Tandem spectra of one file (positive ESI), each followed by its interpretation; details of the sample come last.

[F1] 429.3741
57.0711 (12, C4H9+), 69.0707 (4), 71.0866 (12, C5H11+), 81.0707 (3), 85.1022 (5, C6H13+), 95.0862 (4), 137.0964 (4, C9H13O+), 149.0967 (11, C10H13O+), 163.1124 (11, C11H15O+), 165.0916 (100, C10H13O2+), 177.0919 (11, C11H13O2+), 191.1075 (15, C12H15O2+), 205.1230 (10, C13H17O2+), 429.3738 (55, C29H49O2+ (precursor))
-> Composition C29H49O2+; not identified further. It comes off at 443 s.
Ranked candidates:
Cc1c(C)c2c(c(C)c1O)C=CC(C)(CCCC(C)CCCC(C)CCCC(C)C)O2 as [M+H]+: 0.12
Tocopherylquinone, CC1=C(C)C(=O)C(CCC(C)(O)CCCC(C)CCCC(C)CCCC(C)C)=C(C)C1=O as [M+H-H2O]+: 0.09
Cc1c(C)c2c(c(C)c1O)CCC(C)(CCCC(C)CCCC(C)CCCC(C)(C)O)O2 as [M+H-H2O]+: 0.04
13-hydroxy-alpha-tocopherol, Cc1c(C)c2c(c(C)c1O)CCC(C)(CCCC(C)CCCC(C)CCCC(C)CO)O2 as [M+H-H2O]+: 0.03
not listed: 0.72

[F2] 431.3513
57.0708 (21, C4H9+), 69.0708 (10, C5H9+), 71.0865 (19, C5H11+), 81.0708 (10, C6H9+), 95.0860 (9, C7H11+), 137.0603 (11, C8H9O2+), 151.0755 (31, C9H11O2+), 165.0546 (15, C9H9O3+), 165.0911 (11, C10H13O2+), 167.0705 (100, C9H11O3+), 189.0909 (9, C12H13O2+), 193.0869 (13, C11H13O3+), 207.1021 (16, C12H15O3+), 431.3522 (92, C28H47O3+ (precursor))
-> Composition C28H47O3+; not identified further. It comes off at 449 s.

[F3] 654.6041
60.0454 (67, C2H6NO+), 67.0549 (6, C5H7+), 81.0707 (17, C6H9+), 83.0860 (8, C6H11+), 95.0858 (17, C7H11+), 119.0863 (6, C9H11+), 262.2529 (39, C18H32N+), 280.2631 (24, C18H34NO+), 298.2742 (16, C18H36NO2+), 382.8544 (17), 382.8987 (9), 618.5767 (20), 636.5931 (100, C40H78NO4+ loss of H2O), 654.6024 (84, C40H80NO5+ (precursor))
-> Ion C40H80NO5+, likely [M+H]+ of C40H79NO5; structure open. It comes off at 450 s.

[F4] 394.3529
50.0419 (3), 57.0709 (3), 87.0448 (4, C4H7O2+), 89.0605 (93), 107.0707 (4), 133.0862 (29), 153.8579 (2), 195.1231 (100, C8H19O5+), 209.1026 (3), 377.3282 (15, C21H45O5+ loss of NH3)
-> Ion C21H48NO5+, likely [M+NH4]+ of C21H44O5; structure open. It comes off at 454 s.
Ranked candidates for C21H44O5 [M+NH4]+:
2-[2-[2-(2-tridecoxyethoxy)ethoxy]ethoxy]ethanol, CCCCCCCCCCCCCOCCOCCOCCOCCO: 0.30
CCCCCCCCCCCC(C)OCCOCCOCCOCCO (in silico): 0.03
not listed: 0.67

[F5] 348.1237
290.0807 (4, C18H12NO3+ loss of C3H6O), 303.0899 (1), 304.0975 (18, C19H14NO3+ loss of C2H4O), 315.0891 (3, C20H13NO3+•), 316.0965 (3, C20H14NO3+ loss of CH4O), 318.0766 (14, C19H12NO4+ loss of C2H6), 332.0923 (33, C20H14NO4+ loss of CH4), 333.1003 (21, C20H15NO4+•), 348.1235 (100, C21H18NO4+ (precursor))
-> [M]+ of Chelerythrine (C21H18NO4); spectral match. c1(OC)ccc2c(c[n+](C)c3c4cc5c(cc4ccc23)OCO5)c1OC. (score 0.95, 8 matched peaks). It comes off at 455 s.

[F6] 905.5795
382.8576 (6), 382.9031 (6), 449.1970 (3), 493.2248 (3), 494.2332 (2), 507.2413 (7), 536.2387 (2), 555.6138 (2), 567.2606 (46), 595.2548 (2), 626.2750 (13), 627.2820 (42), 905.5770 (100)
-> Unknown. It comes off at 458 s.

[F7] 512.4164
57.0709 (4), 89.0604 (100, C4H9O2+), 92.0097 (3), 108.0877 (3), 133.0864 (46, C6H13O3+), 177.1122 (7, C8H17O4+), 220.2034 (3), 238.9070 (3), 274.9974 (3), 327.2016 (66, C14H31O8+), 434.0716 (4), 495.3881 (15, C26H55O8+ loss of NH3), 512.4213 (23, C26H58NO8+ (precursor))
-> Ion C26H58NO8+, likely [M+NH4]+ of C26H54O8; structure open. It comes off at 459 s.
Ranked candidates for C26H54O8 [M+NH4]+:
Dodecylheptaglycol, CCCCCCCCCCCCOCCOCCOCCOCCOCCOCCOCCO: 0.30
CCCCCCCCCCC(C)OCCOCCOCCOCCOCCOCCOCCO (in silico): 0.05
not listed: 0.65

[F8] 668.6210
60.0455 (72, C2H6NO+), 67.0550 (25, C5H7+), 81.0706 (10, C6H9+), 83.0861 (10, C6H11+), 93.0706 (9, C7H9+), 109.1016 (8, C8H13+), 262.2536 (37, C18H32N+), 280.2650 (36, C18H34NO+), 298.2748 (12, C18H36NO2+), 382.8256 (14), 382.8668 (27), 632.5971 (23, C41H78NO3+ loss of 2 H2O), 650.6106 (100, C41H80NO4+ loss of H2O), 668.6207 (87, C41H82NO5+ (precursor))
-> Formula only (level 4): C41H81NO5, [M+H]+. It comes off at 476 s.

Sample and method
Species: Byttneria aspera
Mass spectrometer: Q Exactive
Study design: A toy ecometabolomics dataset of leaf extracts from many tropical plant species, each species sampled once or twice. It was built for a workshop on synthesising plant metabolomics with biodiversity and ecology. There is no treatment contrast.
Material: leaves
Extract: ethyl acetate (100%)
Method: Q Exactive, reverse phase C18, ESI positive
Dataset: sdiv ecometabolomics toydataset
